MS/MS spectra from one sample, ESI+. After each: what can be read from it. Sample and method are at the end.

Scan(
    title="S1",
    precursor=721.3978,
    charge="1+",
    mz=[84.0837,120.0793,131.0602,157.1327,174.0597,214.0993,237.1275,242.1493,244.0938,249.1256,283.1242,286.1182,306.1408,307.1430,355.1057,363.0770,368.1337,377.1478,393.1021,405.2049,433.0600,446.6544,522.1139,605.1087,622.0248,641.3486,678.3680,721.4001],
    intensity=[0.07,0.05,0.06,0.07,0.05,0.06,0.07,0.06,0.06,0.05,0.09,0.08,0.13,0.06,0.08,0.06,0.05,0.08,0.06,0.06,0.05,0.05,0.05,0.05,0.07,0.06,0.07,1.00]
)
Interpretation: Ion C41H50FN8O3+; neutral C41H49FN8O3, RDBE 21; structure open. RT 2.8 min.
Fragment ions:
- 131.0602 C8H7N2+
- 157.1327 C8H17N2O+
- 214.0993 C9H13FN3O2+
- 242.1493 C11H20N3O3+
- 244.0938 C10H10N7O+
- 249.1256 C11H14FN6+
- 283.1242 C17H16FN2O+
- 286.1182 C15H16N3O3+
- 368.1337 C16H16N8O3+•
- 405.2049 C19H26FN6O3+
- 678.3680 C40H47FN6O3+•
- 721.4001 C41H50FN8O3+ (precursor)

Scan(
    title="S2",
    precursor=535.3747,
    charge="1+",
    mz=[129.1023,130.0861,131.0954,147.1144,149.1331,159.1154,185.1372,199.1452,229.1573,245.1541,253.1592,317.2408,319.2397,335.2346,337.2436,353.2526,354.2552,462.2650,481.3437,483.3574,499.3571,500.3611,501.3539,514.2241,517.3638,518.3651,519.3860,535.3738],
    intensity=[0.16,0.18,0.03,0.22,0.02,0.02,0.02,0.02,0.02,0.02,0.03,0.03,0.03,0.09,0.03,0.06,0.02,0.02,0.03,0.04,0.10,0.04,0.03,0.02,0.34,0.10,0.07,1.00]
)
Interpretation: Ion C30H51N2O6+, likely [M+H]+ of C30H50N2O6; structure open. Class: Steroids and steroid derivatives. RT 4.0 min.
Fragment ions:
- 129.1023 C6H13N2O+
- 130.0861 C6H12NO2+
- 149.1331 C11H17+
- 245.1541 C16H21O2+
- 253.1592 C18H21O+
- 481.3437 C30H45N2O3+ (loss of 3 H2O)
- 517.3638 C30H49N2O5+ (loss of H2O)
- 535.3738 C30H51N2O6+ (precursor)
Structure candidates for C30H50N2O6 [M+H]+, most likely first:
- CC(CCC(=O)NC(CCCCN)C(=O)O)C1CCC2C3C(=O)CC4CC(O)CCC4(C)C3CC(O)C12C (in silico) 18%
- not listed 82%

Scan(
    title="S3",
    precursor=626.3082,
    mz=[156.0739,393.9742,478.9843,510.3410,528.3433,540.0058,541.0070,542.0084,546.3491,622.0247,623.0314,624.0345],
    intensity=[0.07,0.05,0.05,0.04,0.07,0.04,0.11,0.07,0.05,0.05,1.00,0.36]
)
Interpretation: No confident match or formula. RT 4.2 min.

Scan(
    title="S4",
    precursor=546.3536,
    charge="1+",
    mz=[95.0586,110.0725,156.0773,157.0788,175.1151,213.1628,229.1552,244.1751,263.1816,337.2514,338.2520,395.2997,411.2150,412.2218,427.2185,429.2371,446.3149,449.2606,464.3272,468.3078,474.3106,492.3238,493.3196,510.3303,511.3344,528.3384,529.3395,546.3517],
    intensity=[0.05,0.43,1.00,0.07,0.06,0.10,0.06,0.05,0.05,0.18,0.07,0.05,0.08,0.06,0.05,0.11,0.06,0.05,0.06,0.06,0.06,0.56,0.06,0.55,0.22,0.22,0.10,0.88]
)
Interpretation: His-CA, CC(CCC(=O)NC(Cc1cnc[nH]1)C(=O)O)C1CCC2C3C(O)CC4CC(O)CCC4(C)C3CC(O)C12C or a close isomer (C30H47N3O6, [M+H]+). RT 4.3 min.
Fragment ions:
- 156.0773 C6H10N3O2+
- 213.1628 C16H21+
- 229.1552 C11H21N2O3+
- 337.2514 C24H33O+
- 429.2371 C24H33N2O5+ (loss of C6H15NO)
- 446.3149 C29H40N3O+ (loss of CH8O5)
- 464.3272 C29H42N3O2+ (loss of CH6O4)
- 468.3078 C24H42N3O6+ (loss of C6H6)
- 474.3106 C30H40N3O2+ (loss of H8O4)
- 510.3303 C30H44N3O4+ (loss of 2 H2O)
- 546.3517 C30H48N3O6+ (precursor)
Structure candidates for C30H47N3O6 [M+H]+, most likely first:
- His-CA, CC(CCC(=O)NC(Cc1cnc[nH]1)C(=O)O)C1CCC2C3C(O)CC4CC(O)CCC4(C)C3CC(O)C12C 50%
- not listed 50%

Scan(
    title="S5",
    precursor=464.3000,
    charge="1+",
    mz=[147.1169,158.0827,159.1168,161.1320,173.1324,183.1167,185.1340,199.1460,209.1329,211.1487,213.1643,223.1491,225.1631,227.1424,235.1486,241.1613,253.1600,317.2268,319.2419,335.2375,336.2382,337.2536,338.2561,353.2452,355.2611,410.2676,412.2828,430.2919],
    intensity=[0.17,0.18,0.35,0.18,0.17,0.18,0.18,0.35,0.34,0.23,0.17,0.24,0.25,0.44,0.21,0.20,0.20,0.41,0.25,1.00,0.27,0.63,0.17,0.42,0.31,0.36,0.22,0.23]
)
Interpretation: Level 3: related to the [M+H-H2O]+ ion of Ser-aMCA, CC(CCC(=O)NC(CO)C(=O)O)C1CCC2C3C(O)C(O)C4CC(O)CCC4(C)C3CCC12C, with -CH2 (-14.0157 Da). Ion formula C26H42NO6+. The scaffold is a hypothesis. RT 4.5 min.
Fragment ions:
- 147.1169 C11H15+
- 159.1168 C12H15+
- 161.1320 C12H17+
- 173.1324 C13H17+
- 183.1167 C14H15+
- 209.1329 C16H17+
- 211.1487 C16H19+
- 213.1643 C16H21+
- 225.1631 C17H21+
- 227.1424 C16H19O+
- 317.2268 C24H29+ (loss of C2H13NO6)
- 319.2419 C24H31+ (loss of C2H11NO6)
- 335.2375 C24H31O+ (loss of C2H11NO5)
- 337.2536 C24H33O+ (loss of C2H9NO5)
- 410.2676 C26H36NO3+ (loss of 3 H2O)

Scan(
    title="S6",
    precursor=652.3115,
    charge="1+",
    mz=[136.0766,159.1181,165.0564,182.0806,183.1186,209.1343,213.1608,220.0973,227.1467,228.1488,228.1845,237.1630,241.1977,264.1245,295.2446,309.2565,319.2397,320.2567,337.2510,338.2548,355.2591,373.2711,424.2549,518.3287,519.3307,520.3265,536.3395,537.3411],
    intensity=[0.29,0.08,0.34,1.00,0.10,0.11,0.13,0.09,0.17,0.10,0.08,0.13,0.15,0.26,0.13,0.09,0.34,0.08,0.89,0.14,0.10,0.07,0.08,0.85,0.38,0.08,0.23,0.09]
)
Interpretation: Ion C33H50NO10S+, likely [M+H]+ of C33H49NO10S; structure open. RT 4.6 min.
Fragment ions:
- 165.0564 C12H7N+•
- 182.0806 C9H12NO3+
- 220.0973 C12H14NO3+
- 227.1467 C13H23OS+
- 237.1630 C18H21+
- 241.1977 C15H29S+
- 295.2446 C19H35S+
- 309.2565 C23H33+
- 337.2510 C24H33O+
- 424.2549 C19H38NO9+
- 518.3287 C30H48NO4S+ (loss of C3H2O6)
- 520.3265 C29H46NO7+ (loss of C4H4O3S)
- 536.3395 C30H50NO5S+ (loss of C3O5)
Structure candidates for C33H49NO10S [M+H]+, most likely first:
- CC(CCC(=O)NC(Cc1ccc(O)cc1)C(=O)O)C1CCC2C3C(O)CC4CC(OS(=O)(=O)O)CCC4(C)C3CC(O)C12C (in silico) 10%
- CC(CCC(=O)NC(Cc1ccc(O)cc1)C(=O)O)C1CCC2C3C(O)CC4CC(O)CCC4(C)C3CC(OS(=O)(=O)O)C12C (in silico) 6%
- not listed 84%

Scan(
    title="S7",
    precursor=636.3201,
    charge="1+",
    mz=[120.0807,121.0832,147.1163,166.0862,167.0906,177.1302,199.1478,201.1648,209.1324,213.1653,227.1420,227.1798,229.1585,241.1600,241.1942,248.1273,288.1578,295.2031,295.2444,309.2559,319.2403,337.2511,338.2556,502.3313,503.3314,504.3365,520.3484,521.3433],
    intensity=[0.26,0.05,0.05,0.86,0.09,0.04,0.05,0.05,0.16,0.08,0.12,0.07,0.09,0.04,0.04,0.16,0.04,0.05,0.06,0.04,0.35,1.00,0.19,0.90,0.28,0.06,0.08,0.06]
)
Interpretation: Ion C33H50NO9S+, likely [M+H]+ of C33H49NO9S; structure open. Class: Steroids and steroid derivatives. RT 5.1 min.
Fragment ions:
- 120.0807 C8H10N+
- 147.1163 C11H15+
- 166.0862 C9H12NO2+
- 177.1302 C9H21OS+
- 199.1478 C15H19+
- 209.1324 C16H17+
- 227.1420 C16H19O+
- 227.1798 C17H23+
- 229.1585 C16H21O+
- 241.1942 C18H25+
- 248.1273 C14H18NO3+
- 295.2444 C19H35S+
- 337.2511 C24H33O+
Structure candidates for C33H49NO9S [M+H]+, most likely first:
- CC(CCC(=O)NC(Cc1ccccc1)C(=O)O)C1CCC2C3C(O)CC4CC(OS(=O)(=O)O)CCC4(C)C3CC(O)C12C (in silico) 16%
- CC(CCC(=O)NC(Cc1ccccc1)C(=O)O)C1CCC2C3C(O)CC4CC(O)CCC4(C)C3CC(OS(=O)(=O)O)C12C (in silico) 6%
- not listed 78%

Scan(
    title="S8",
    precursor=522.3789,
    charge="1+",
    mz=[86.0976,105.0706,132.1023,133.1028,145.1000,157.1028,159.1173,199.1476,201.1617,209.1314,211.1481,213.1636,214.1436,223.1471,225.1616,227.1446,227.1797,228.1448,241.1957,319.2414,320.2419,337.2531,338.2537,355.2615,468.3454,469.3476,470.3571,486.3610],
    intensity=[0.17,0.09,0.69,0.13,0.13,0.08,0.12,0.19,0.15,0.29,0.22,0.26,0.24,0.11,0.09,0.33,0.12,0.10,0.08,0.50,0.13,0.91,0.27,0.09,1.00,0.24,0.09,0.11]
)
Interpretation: Leucocholic acid, CC(C)CC(NC(=O)CCC(C)C1CCC2C3C(O)CC4CC(O)CCC4(C)C3CC(O)C12C)C(=O)O or a close isomer (C30H51NO6, [M+H]+). RT 5.5 min.
Fragment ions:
- 105.0706 C8H9+
- 132.1023 C6H14NO2+
- 159.1173 C12H15+
- 199.1476 C15H19+
- 209.1314 C16H17+
- 211.1481 C16H19+
- 213.1636 C16H21+
- 214.1436 C11H20NO3+
- 223.1471 C17H19+
- 227.1797 C17H23+
- 241.1957 C18H25+
- 468.3454 C30H46NO3+ (loss of 3 H2O)
Structure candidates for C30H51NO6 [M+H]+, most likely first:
- Leucocholic acid, CC(C)CC(NC(=O)CCC(C)C1CCC2C3C(O)CC4CC(O)CCC4(C)C3CC(O)C12C)C(=O)O 16%
- Ile-CA, CCC(C)C(NC(=O)CCC(C)C1CCC2C3C(O)CC4CC(O)CCC4(C)C3CC(O)C12C)C(=O)O 5%
- not listed 79%

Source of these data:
Source: Mus musculus
Acquired on: impact
Study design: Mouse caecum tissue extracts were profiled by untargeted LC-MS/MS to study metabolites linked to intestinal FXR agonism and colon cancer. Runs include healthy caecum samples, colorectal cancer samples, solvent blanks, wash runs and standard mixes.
Run details: health: healthy; method: C18 RP-UHPLC, Bruker Maxis Impact, positive ESI; extract: methanol-water (1:1); material: caecum tissue
Title: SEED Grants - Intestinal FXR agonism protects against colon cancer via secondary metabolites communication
Tags: SEED Grants, Mouse, GNPS, Metabolomics
